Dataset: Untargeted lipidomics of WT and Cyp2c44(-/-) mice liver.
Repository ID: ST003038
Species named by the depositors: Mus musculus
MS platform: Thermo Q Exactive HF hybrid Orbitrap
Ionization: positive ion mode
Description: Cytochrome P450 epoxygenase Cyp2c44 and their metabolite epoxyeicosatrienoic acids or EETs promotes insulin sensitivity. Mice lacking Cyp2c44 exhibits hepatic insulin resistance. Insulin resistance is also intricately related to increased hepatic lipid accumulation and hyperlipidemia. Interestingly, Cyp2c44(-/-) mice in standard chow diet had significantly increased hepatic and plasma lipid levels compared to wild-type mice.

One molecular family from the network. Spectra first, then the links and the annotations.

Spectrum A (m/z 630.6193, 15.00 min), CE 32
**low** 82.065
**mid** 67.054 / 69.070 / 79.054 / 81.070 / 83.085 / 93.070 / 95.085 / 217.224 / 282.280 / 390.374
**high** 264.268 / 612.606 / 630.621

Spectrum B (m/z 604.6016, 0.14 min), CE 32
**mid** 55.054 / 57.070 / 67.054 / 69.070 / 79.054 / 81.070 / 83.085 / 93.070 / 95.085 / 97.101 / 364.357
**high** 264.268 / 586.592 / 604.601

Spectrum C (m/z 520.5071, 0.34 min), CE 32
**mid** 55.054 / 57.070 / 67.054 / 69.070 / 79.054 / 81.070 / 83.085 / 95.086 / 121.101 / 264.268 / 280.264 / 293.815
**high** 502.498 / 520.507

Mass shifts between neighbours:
B to A: +26.018, +C2H2
C to B: +84.095, +C6H12

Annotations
B: Level 3: Cer 18:1;O2/22:0 | C40H79NO3 | [M+H-H2O]+.
A: Cer 18:1;O2/24:1, C42H81NO3, [M+H-H2O]+; ceramide by its class-specific fragments. Double-bond positions are not determined.
C: Fragments are those of a ceramide. Mass fits Cer 18:1;O2/16:0, C34H67NO3, as [M+H-H2O]+.
